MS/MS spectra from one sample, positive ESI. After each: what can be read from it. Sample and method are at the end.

{"id": "S1", "chargeState": "1+", "selectedIonMz": 380.2068, "x": [257.1539,267.1380,271.1694,285.1487,299.1644,303.1593,313.1439,317.1749,327.1599,331.1542,345.1699,363.1430,363.1809,380.2120], "h": [193,146,201,279,398,223,166,485,335,217,894,163,999,181], "assignment": ["C17H21O2+","C18H19O2+","C18H23O2+","C18H21O3+ loss of C2H9NO3","C19H23O3+ loss of CH7NO3","C18H23O4+ loss of C2H7NO2","C19H21O4+ loss of CH9NO2","C19H25O4+ loss of CH5NO2","C20H23O4+ loss of 2 H2O + NH3","C19H23O5+ loss of CH7NO","C20H25O5+ loss of H2O + NH3","","C20H27O6+ loss of NH3",""]}
Assignment: Likely formula C20H26O6 ([M+NH4]+, ion C20H30NO6+). Retention 7.5 min.

{"id": "S2", "chargeState": "1+", "selectedIonMz": 398.2178, "x": [243.1384,257.1537,285.1488,289.1436,303.1591,317.1747,321.1701,331.1541,335.1855,345.1696,349.1648,363.1801,381.1522,381.1914], "h": [301,338,458,296,610,449,544,547,459,468,635,999,304,677], "assignment": ["","C17H21O2+","C18H21O3+","C17H21O4+","C18H23O4+ loss of C2H9NO3","C19H25O4+ loss of CH7NO3","C18H25O5+ loss of C2H7NO2","C19H23O5+ loss of CH9NO2","C19H27O5+ loss of CH5NO2","C20H25O5+ loss of 2 H2O + NH3","C19H25O6+ loss of CH7NO","C20H27O6+ loss of H2O + NH3","","C20H29O7+ loss of NH3"]}
Assignment: Likely formula C20H28O7 ([M+NH4]+, ion C20H32NO7+). Retention 7.6 min.

{"id": "S3", "chargeState": "1+", "selectedIonMz": 368.2070, "x": [245.1537,255.1381,259.1695,273.1486,287.1641,291.1593,301.1435,305.1748,315.1591,319.1540,333.1696,333.2061,351.1429,351.1805], "h": [292,228,254,402,472,250,298,588,368,464,965,199,284,999], "assignment": ["C16H21O2+","C17H19O2+","C17H23O2+","C17H21O3+ loss of C2H9NO3","C18H23O3+ loss of CH7NO3","C17H23O4+ loss of C2H7NO2","C18H21O4+ loss of CH9NO2","C18H25O4+ loss of CH5NO2","C19H23O4+ loss of 2 H2O + NH3","C18H23O5+ loss of CH7NO","C19H25O5+ loss of H2O + NH3","","","C19H27O6+ loss of NH3"]}
Assignment: Likely formula C19H26O6 ([M+NH4]+, ion C19H30NO6+). Retention 7.5 min.

{"id": "S4", "chargeState": "1+", "selectedIonMz": 410.2173, "x": [255.1385,269.1539,287.1642,297.1486,301.1441,315.1592,329.1750,333.1698,343.1542,347.1854,357.1695,361.1651,375.1804,393.1912], "h": [239,328,242,316,278,489,453,318,414,440,400,524,999,797], "assignment": ["","C18H21O2+","C18H23O3+","C19H21O3+","C18H21O4+","C19H23O4+ loss of C2H9NO3","C20H25O4+ loss of CH7NO3","C19H25O5+ loss of C2H7NO2","C20H23O5+ loss of CH9NO2","C20H27O5+ loss of CH5NO2","C21H25O5+ loss of 2 H2O + NH3","C20H25O6+ loss of CH7NO","C21H27O6+ loss of H2O + NH3","C21H29O7+ loss of NH3"]}
Assignment: Likely formula C21H28O7 ([M+NH4]+, ion C21H32NO7+). Retention 7.6 min.

{"id": "S5", "chargeState": "1+", "selectedIonMz": 440.2280, "x": [229.1436,285.1487,299.1642,313.1435,327.1595,345.1698,359.1855,363.1802,373.1649,377.1976,387.1794,391.1778,405.1910,423.2058], "h": [482,301,352,282,483,546,457,287,446,446,459,586,999,477], "assignment": ["C12H21O4+","","C19H23O3+","C19H21O4+","C20H23O4+","C20H25O5+ loss of C2H9NO3","C21H27O5+ loss of CH7NO3","C20H27O6+ loss of C2H7NO2","C21H25O6+ loss of CH9NO2","","","","C22H29O7+ loss of H2O + NH3",""]}
Assignment: Likely formula C22H30O8 ([M+NH4]+, ion C22H34NO8+). Retention 7.6 min.

{"id": "S6", "chargeState": "1+", "selectedIonMz": 354.1913, "x": [231.1381,245.1539,259.1332,273.1488,273.1846,277.1435,287.1281,291.1593,301.1436,305.1385,319.1540,319.1905,337.1646,337.2018], "h": [276,274,374,340,268,294,268,542,231,440,814,425,999,229], "assignment": ["C15H19O2+","C16H21O2+","C16H19O3+ loss of C2H9NO3","C17H21O3+ loss of CH7NO3","","C16H21O4+ loss of C2H7NO2","C17H19O4+ loss of CH9NO2","C17H23O4+ loss of CH5NO2","C18H21O4+ loss of 2 H2O + NH3","C17H21O5+ loss of CH7NO","C18H23O5+ loss of H2O + NH3","","C18H25O6+ loss of NH3",""]}
Assignment: Likely formula C18H24O6 ([M+NH4]+, ion C18H28NO6+). Retention 7.6 min.

{"id": "S7", "chargeState": "1+", "selectedIonMz": 440.2283, "x": [281.1540,299.1644,313.1434,327.1594,331.1541,345.1697,355.1544,359.1858,373.1648,377.1966,387.1794,391.1775,405.1923,423.2075], "h": [286,346,295,535,265,516,255,484,566,422,546,505,999,487], "assignment": ["C19H21O2+","C19H23O3+","C19H21O4+","C20H23O4+","C19H23O5+","C20H25O5+ loss of C2H9NO3","C21H23O5+ loss of CH11NO3","C21H27O5+ loss of CH7NO3","C21H25O6+ loss of CH9NO2","C21H29O6+ loss of CH5NO2","","","C22H29O7+ loss of H2O + NH3",""]}
Assignment: Likely formula C22H30O8 ([M+NH4]+, ion C22H34NO8+). Retention 7.5 min.

{"id": "S8", "chargeState": "1+", "selectedIonMz": 414.2125, "x": [181.1224,259.1336,273.1487,287.1278,301.1437,319.1541,333.1697,337.1650,347.1488,351.1805,361.1639,365.1594,379.1747,397.1873], "h": [709,448,415,406,547,720,515,377,613,374,489,781,999,424], "assignment": ["C11H17O2+","","C17H21O3+","C17H19O4+","C18H21O4+","C18H23O5+ loss of C2H9NO3","C19H25O5+ loss of CH7NO3","C18H25O6+ loss of C2H7NO2","C19H23O6+ loss of CH9NO2","C19H27O6+ loss of CH5NO2","C20H25O6+ loss of 2 H2O + NH3","C19H25O7+ loss of CH7NO","C20H27O7+ loss of H2O + NH3","C20H29O8+ loss of NH3"]}
Assignment: Likely formula C20H28O8 ([M+NH4]+, ion C20H32NO8+). Retention 7.7 min.

{"id": "S9", "chargeState": "1+", "selectedIonMz": 414.2124, "x": [179.1068,259.1331,273.1487,287.1281,301.1435,319.1541,333.1696,337.1646,347.1488,351.1806,361.1640,365.1598,379.1749,397.1881], "h": [371,408,346,338,539,660,443,439,599,474,387,825,999,469], "assignment": ["C11H15O2+","","C17H21O3+","C17H19O4+","C18H21O4+","C18H23O5+ loss of C2H9NO3","C19H25O5+ loss of CH7NO3","C18H25O6+ loss of C2H7NO2","C19H23O6+ loss of CH9NO2","C19H27O6+ loss of CH5NO2","C20H25O6+ loss of 2 H2O + NH3","C19H25O7+ loss of CH7NO","C20H27O7+ loss of H2O + NH3",""]}
Assignment: Likely formula C20H28O8 ([M+NH4]+, ion C20H32NO8+). Retention 7.6 min.

{"id": "S10", "chargeState": "1+", "selectedIonMz": 426.2125, "x": [271.1331,285.1487,313.1439,331.1541,345.1697,349.1647,359.1489,363.1802,373.1638,373.2014,377.1594,391.1748,391.2141,409.1849], "h": [360,473,472,686,444,363,539,445,348,349,710,999,360,633], "assignment": ["","C18H21O3+","C19H21O4+","C19H23O5+ loss of C2H9NO3","C20H25O5+ loss of CH7NO3","C19H25O6+ loss of C2H7NO2","C20H23O6+ loss of CH9NO2","C20H27O6+ loss of CH5NO2","","","C20H25O7+ loss of CH7NO","C21H27O7+ loss of H2O + NH3","","C21H29O8+ loss of NH3"]}
Assignment: Ion formula C21H32NO8+; adduct and structure open. Retention 7.6 min.

{"id": "S11", "chargeState": "1+", "selectedIonMz": 426.2123, "x": [96.0808,114.0914,206.1176,224.1283,256.1547,313.1437,331.1539,345.1695,359.1490,363.1805,373.1642,377.1590,391.1747,409.1850], "h": [395,999,365,649,723,459,536,488,536,454,388,804,929,596], "assignment": ["","","C12H16NO2+","C12H18NO3+","C13H22NO4+","C19H21O4+","C19H23O5+ loss of C2H9NO3","C20H25O5+ loss of CH7NO3","C20H23O6+ loss of CH9NO2","C20H27O6+ loss of CH5NO2","C21H25O6+ loss of 2 H2O + NH3","C20H25O7+ loss of CH7NO","C21H27O7+ loss of H2O + NH3","C21H29O8+ loss of NH3"]}
Assignment: Ion formula C21H32NO8+; adduct and structure open. Retention 7.5 min.

{"id": "S12", "chargeState": "1+", "selectedIonMz": 398.2174, "x": [257.1538,271.1331,285.1489,303.1591,317.1748,321.1702,331.1543,335.1857,345.1696,349.1649,363.1424,363.1803,381.1524,381.1910], "h": [311,300,430,559,475,358,522,494,498,590,377,999,334,581], "assignment": ["C17H21O2+","C17H19O3+","C18H21O3+","C18H23O4+ loss of C2H9NO3","C19H25O4+ loss of CH7NO3","C18H25O5+ loss of C2H7NO2","C19H23O5+ loss of CH9NO2","C19H27O5+ loss of CH5NO2","C20H25O5+ loss of 2 H2O + NH3","C19H25O6+ loss of CH7NO","","C20H27O6+ loss of H2O + NH3","","C20H29O7+ loss of NH3"]}
Assignment: Likely formula C20H28O7 ([M+NH4]+, ion C20H32NO7+). Retention 7.5 min.

{"id": "S13", "chargeState": "1+", "selectedIonMz": 347.1856, "x": [107.0855,185.1327,187.1484,227.1075,227.1436,241.1232,255.1375,269.1535,283.1691,287.1644,301.1801,311.1642,329.1750,347.1855], "h": [228,201,211,217,195,210,230,360,295,232,261,197,480,999], "assignment": ["C8H11+","C14H17+","C14H19+","C15H15O2+","C16H19O+","C16H17O2+","C17H19O2+ loss of C3H8O3","C18H21O2+ loss of C2H6O3","C19H23O2+ loss of CH2O2 + H2O","C18H23O3+ loss of C2H4O2","C19H25O3+ loss of CH2O2","C20H23O3+ loss of 2 H2O","C20H25O4+ loss of H2O","C20H27O5+ (precursor)"]}
Assignment: Ion formula C20H27O5+; adduct and structure open. Retention 7.6 min.

{"id": "S14", "chargeState": "1+", "selectedIonMz": 410.2173, "x": [155.1067,255.1384,269.1537,297.1488,301.1433,315.1591,329.1748,333.1700,343.1543,347.1856,357.1695,361.1650,375.1802,393.1911], "h": [327,261,332,404,256,548,557,301,478,484,471,626,999,803], "assignment": ["C9H15O2+","","C18H21O2+","C19H21O3+","C18H21O4+","C19H23O4+ loss of C2H9NO3","C20H25O4+ loss of CH7NO3","C19H25O5+ loss of C2H7NO2","C20H23O5+ loss of CH9NO2","C20H27O5+ loss of CH5NO2","C21H25O5+ loss of 2 H2O + NH3","C20H25O6+ loss of CH7NO","C21H27O6+ loss of H2O + NH3","C21H29O7+ loss of NH3"]}
Assignment: Likely formula C21H28O7 ([M+NH4]+, ion C21H32NO7+). Retention 7.5 min.

{"id": "S15", "chargeState": "1+", "selectedIonMz": 396.2018, "x": [255.1383,273.1488,301.1436,315.1589,315.1960,319.1541,329.1385,333.1695,343.1537,343.1913,347.1489,361.1642,361.2023,379.1751], "h": [276,260,463,385,267,391,374,556,308,326,489,827,602,999], "assignment": ["C17H19O2+","C17H21O3+","C18H21O4+ loss of C2H9NO3","C19H23O4+ loss of CH7NO3","","C18H23O5+ loss of C2H7NO2","C19H21O5+ loss of CH9NO2","C19H25O5+ loss of CH5NO2","C20H23O5+ loss of 2 H2O + NH3","","C19H23O6+ loss of CH7NO","C20H25O6+ loss of H2O + NH3","","C20H27O7+ loss of NH3"]}
Assignment: Likely formula C20H26O7 ([M+NH4]+, ion C20H30NO7+). Retention 7.7 min.

{"id": "S16", "chargeState": "1+", "selectedIonMz": 366.1910, "x": [243.1382,257.1537,271.1329,285.1487,289.1436,303.1591,313.1433,313.1801,317.1383,331.1539,331.1908,349.1645,349.2016,366.1933], "h": [251,236,267,346,246,587,234,223,252,833,519,999,338,225], "assignment": ["C16H19O2+","C17H21O2+","C17H19O3+ loss of C2H9NO3","C18H21O3+ loss of CH7NO3","C17H21O4+ loss of C2H7NO2","C18H23O4+ loss of CH5NO2","C19H21O4+ loss of 2 H2O + NH3","","C18H21O5+ loss of CH7NO","C19H23O5+ loss of H2O + NH3","","C19H25O6+ loss of NH3","","C19H28NO6+ (precursor)"]}
Assignment: Likely formula C19H24O6 ([M+NH4]+, ion C19H28NO6+). Retention 7.5 min.

{"id": "S17", "chargeState": "1+", "selectedIonMz": 424.2329, "x": [311.1643,329.1381,329.1753,343.1908,357.1702,361.1646,361.2019,371.1856,375.1431,375.1810,389.1577,389.1966,407.1689,407.2074], "h": [468,424,473,512,387,410,356,567,481,423,593,999,567,643], "assignment": ["C20H23O3+","C19H21O5+ loss of C3H13NO2","C20H25O4+ loss of C2H9NO3","C21H27O4+ loss of CH7NO3","C21H25O5+ loss of CH9NO2","C20H25O6+ loss of C2H9NO","C21H29O5+ loss of CH5NO2","C22H27O5+ loss of 2 H2O + NH3","","C21H27O6+ loss of CH7NO","","C22H29O6+ loss of H2O + NH3","","C22H31O7+ loss of NH3"]}
Assignment: Likely formula C22H30O7 ([M+NH4]+, ion C22H34NO7+). Retention 7.6 min.

{"id": "S18", "chargeState": "1+", "selectedIonMz": 414.2126, "x": [96.0809,259.1329,287.1278,301.1437,319.1544,333.1700,337.1651,347.1487,347.1861,351.1802,361.1642,365.1594,379.1750,397.1857], "h": [734,351,351,552,666,399,321,636,321,430,480,591,999,482], "assignment": ["","","C17H19O4+","C18H21O4+","C18H23O5+ loss of C2H9NO3","C19H25O5+ loss of CH7NO3","C18H25O6+ loss of C2H7NO2","C19H23O6+ loss of CH9NO2","","C19H27O6+ loss of CH5NO2","C20H25O6+ loss of 2 H2O + NH3","C19H25O7+ loss of CH7NO","C20H27O7+ loss of H2O + NH3","C20H29O8+ loss of NH3"]}
Assignment: Ion formula C20H32NO8+; adduct and structure open. Retention 7.5 min.

{"id": "S19", "chargeState": "1+", "selectedIonMz": 321.1699, "x": [107.0856,119.0856,159.1167,171.1168,173.0963,215.1432,229.1227,243.1381,257.1537,261.1486,275.1643,285.1488,303.1591,321.1700], "h": [294,286,307,284,297,324,309,470,525,395,469,372,874,999], "assignment": ["C8H11+","C9H11+","C12H15+","C13H15+","C12H13O+","C15H19O+","C15H17O2+ loss of C3H8O3","C16H19O2+ loss of C2H6O3","C17H21O2+ loss of CH2O2 + H2O","C16H21O3+ loss of C2H4O2","C17H23O3+ loss of CH2O2","C18H21O3+ loss of 2 H2O","C18H23O4+ loss of H2O","C18H25O5+ (precursor)"]}
Assignment: Ion formula C18H25O5+; adduct and structure open. Retention 7.5 min.

{"id": "S20", "chargeState": "1+", "selectedIonMz": 438.2123, "x": [297.1488,325.1435,343.1537,343.1913,357.1694,357.2072,361.1644,371.1489,375.1801,385.2054,389.1559,403.1746,403.2133,421.1822], "h": [365,354,611,328,520,313,338,363,615,423,479,999,542,899], "assignment": ["C19H21O3+","C20H21O4+","C20H23O5+ loss of C2H9NO3","C21H27O4+ loss of CH5NO4","C21H25O5+ loss of CH7NO3","","C20H25O6+ loss of C2H7NO2","C21H23O6+ loss of CH9NO2","C21H27O6+ loss of CH5NO2","","","C22H27O7+ loss of H2O + NH3","",""]}
Assignment: Likely formula C22H28O8 ([M+NH4]+, ion C22H32NO8+). Retention 7.6 min.

{"id": "S21", "chargeState": "1+", "selectedIonMz": 368.2070, "x": [199.1328,245.1538,255.1384,259.1695,273.1487,287.1617,291.1593,301.1436,305.1748,315.1589,319.1534,333.1696,351.1428,351.1805], "h": [999,174,150,181,299,284,200,194,395,231,369,777,168,647], "assignment": ["C11H19O3+","C16H21O2+","C17H19O2+","C17H23O2+","C17H21O3+ loss of C2H9NO3","","C17H23O4+ loss of C2H7NO2","C18H21O4+ loss of CH9NO2","C18H25O4+ loss of CH5NO2","C19H23O4+ loss of 2 H2O + NH3","C18H23O5+ loss of CH7NO","C19H25O5+ loss of H2O + NH3","","C19H27O6+ loss of NH3"]}
Assignment: Likely formula C19H26O6 ([M+NH4]+, ion C19H30NO6+). Retention 7.6 min.

{"id": "S22", "chargeState": "1+", "selectedIonMz": 438.2119, "x": [297.1488,329.1749,343.1536,357.1694,357.2073,361.1649,371.1458,375.1790,385.1629,385.2018,389.1560,403.1744,403.2133,421.1804], "h": [410,382,547,442,480,430,463,580,366,534,608,999,825,903], "assignment": ["C19H21O3+","C20H25O4+","C20H23O5+ loss of C2H9NO3","C21H25O5+ loss of CH7NO3","","C20H25O6+ loss of C2H7NO2","","","","","","C22H27O7+ loss of H2O + NH3","",""]}
Assignment: Likely formula C22H28O8 ([M+NH4]+, ion C22H32NO8+). Retention 7.7 min.

{"id": "S23", "chargeState": "1+", "selectedIonMz": 394.2224, "x": [113.0598,299.1280,299.1644,313.1801,317.1751,327.1595,331.1536,331.1910,341.1749,345.1704,359.1480,359.1859,377.1583,377.1973], "h": [502,299,344,491,270,268,456,502,449,295,464,999,659,872], "assignment": ["C6H9O2+","C18H19O4+ loss of C3H13NO2","C19H23O3+ loss of C2H9NO3","C20H25O3+ loss of CH7NO3","C19H25O4+ loss of C2H7NO2","C20H23O4+ loss of CH9NO2","C19H23O5+ loss of C2H9NO","C20H27O4+ loss of CH5NO2","C21H25O4+ loss of 2 H2O + NH3","C20H25O5+ loss of CH7NO","","C21H27O5+ loss of H2O + NH3","","C21H29O6+ loss of NH3"]}
Assignment: Likely formula C21H28O6 ([M+NH4]+, ion C21H32NO6+). Retention 7.6 min.

{"id": "S24", "chargeState": "1+", "selectedIonMz": 396.2015, "x": [229.1425,255.1384,273.1485,301.1436,315.1590,319.1539,329.1381,333.1696,343.1541,343.1909,347.1489,361.1644,361.2020,379.1750], "h": [585,273,277,472,406,360,315,566,335,310,414,999,442,930], "assignment": ["","C17H19O2+","C17H21O3+","C18H21O4+ loss of C2H9NO3","C19H23O4+ loss of CH7NO3","C18H23O5+ loss of C2H7NO2","C19H21O5+ loss of CH9NO2","C19H25O5+ loss of CH5NO2","C20H23O5+ loss of 2 H2O + NH3","","C19H23O6+ loss of CH7NO","C20H25O6+ loss of H2O + NH3","","C20H27O7+ loss of NH3"]}
Assignment: Likely formula C20H26O7 ([M+NH4]+, ion C20H30NO7+). Retention 7.6 min.

{"id": "S25", "chargeState": "1+", "selectedIonMz": 384.2018, "x": [243.1383,261.1489,271.1331,289.1438,303.1593,307.1539,317.1386,321.1698,331.1538,331.1910,335.1494,349.1647,349.2017,367.1755], "h": [337,316,404,585,562,403,423,612,390,365,592,999,528,778], "assignment": ["C16H19O2+","C16H21O3+","C17H19O3+","C17H21O4+ loss of C2H9NO3","C18H23O4+ loss of CH7NO3","C17H23O5+ loss of C2H7NO2","C18H21O5+ loss of CH9NO2","C18H25O5+ loss of CH5NO2","C19H23O5+ loss of 2 H2O + NH3","","C18H23O6+ loss of CH7NO","C19H25O6+ loss of H2O + NH3","","C19H27O7+ loss of NH3"]}
Assignment: Likely formula C19H26O7 ([M+NH4]+, ion C19H30NO7+). Retention 7.5 min.

{"id": "S26", "chargeState": "1+", "selectedIonMz": 321.1700, "x": [105.0700,107.0856,119.0856,139.0755,145.1013,159.1169,215.1430,243.1382,257.1534,261.1487,275.1645,285.1489,303.1591,321.1702], "h": [290,292,290,404,315,278,310,553,424,397,404,325,875,999], "assignment": ["C8H9+","C8H11+","C9H11+","C8H11O2+","C11H13+","C12H15+","C15H19O+","C16H19O2+ loss of C2H6O3","C17H21O2+ loss of CH2O2 + H2O","C16H21O3+ loss of C2H4O2","C17H23O3+ loss of CH2O2","C18H21O3+ loss of 2 H2O","C18H23O4+ loss of H2O","C18H25O5+ (precursor)"]}
Assignment: Ion formula C18H25O5+; adduct and structure open. Retention 7.6 min.

{"id": "S27", "chargeState": "1+", "selectedIonMz": 438.2121, "x": [297.1486,315.1593,325.1435,343.1539,357.1694,357.2074,371.1482,375.1800,385.1631,385.2020,389.1566,403.1745,403.2134,421.1808], "h": [367,326,369,495,487,358,377,474,355,460,497,999,597,690], "assignment": ["C19H21O3+","C19H23O4+","C20H21O4+","C20H23O5+ loss of C2H9NO3","C21H25O5+ loss of CH7NO3","","","C21H27O6+ loss of CH5NO2","","","","C22H27O7+ loss of H2O + NH3","",""]}
Assignment: Likely formula C22H28O8 ([M+NH4]+, ion C22H32NO8+). Likely class: Prenol lipids. Retention 7.5 min.

{"id": "S28", "chargeState": "1+", "selectedIonMz": 380.2067, "x": [217.1589,257.1537,271.1695,281.1536,285.1486,299.1643,303.1590,317.1748,327.1590,331.1541,345.1699,363.1427,363.1808,380.2104], "h": [103,133,152,103,151,294,134,290,237,136,999,105,632,104], "assignment": ["C15H21O+","C17H21O2+","C18H23O2+","C19H21O2+ loss of CH9NO4","C18H21O3+ loss of C2H9NO3","C19H23O3+ loss of CH7NO3","C18H23O4+ loss of C2H7NO2","C19H25O4+ loss of CH5NO2","C20H23O4+ loss of 2 H2O + NH3","C19H23O5+ loss of CH7NO","C20H25O5+ loss of H2O + NH3","","C20H27O6+ loss of NH3","C20H30NO6+ (precursor)"]}
Assignment: Likely formula C20H26O6 ([M+NH4]+, ion C20H30NO6+). Retention 7.6 min.

{"id": "S29", "chargeState": "1+", "selectedIonMz": 384.2018, "x": [229.1224,243.1382,271.1329,289.1436,303.1590,307.1540,317.1384,321.1697,331.1538,331.1908,335.1489,349.1644,349.2017,367.1750], "h": [297,323,363,422,442,385,422,640,320,392,612,999,451,666], "assignment": ["","C16H19O2+","C17H19O3+","C17H21O4+ loss of C2H9NO3","C18H23O4+ loss of CH7NO3","C17H23O5+ loss of C2H7NO2","C18H21O5+ loss of CH9NO2","C18H25O5+ loss of CH5NO2","C19H23O5+ loss of 2 H2O + NH3","","C18H23O6+ loss of CH7NO","C19H25O6+ loss of H2O + NH3","","C19H27O7+ loss of NH3"]}
Assignment: Likely formula C19H26O7 ([M+NH4]+, ion C19H30NO7+). Retention 7.6 min.

{"id": "S30", "chargeState": "1+", "selectedIonMz": 363.1806, "x": [171.1171,225.1275,243.1380,257.1537,267.1380,285.1487,299.1644,303.1595,317.1749,327.1586,331.1543,345.1700,346.1719,363.1797], "h": [293,257,250,367,285,456,456,262,378,328,258,811,267,999], "assignment": ["C13H15+","C16H17O+","C16H19O2+","C17H21O2+","C18H19O2+ loss of C2H8O4","C18H21O3+ loss of C2H6O3","C19H23O3+ loss of CH2O2 + H2O","C18H23O4+ loss of C2H4O2","C19H25O4+ loss of CH2O2","C20H23O4+ loss of 2 H2O","C19H23O5+ loss of CH4O","C20H25O5+ loss of H2O","","C20H27O6+ (precursor)"]}
Assignment: Ion formula C20H27O6+; adduct and structure open. Retention 7.6 min.

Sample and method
Source given for the study: Ocean Environmental Samples
Instrument: Q Exactive
Study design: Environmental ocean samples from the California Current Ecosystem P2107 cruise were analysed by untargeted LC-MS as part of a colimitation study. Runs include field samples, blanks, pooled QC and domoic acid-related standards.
This injection: method: Q Exactive
Dataset: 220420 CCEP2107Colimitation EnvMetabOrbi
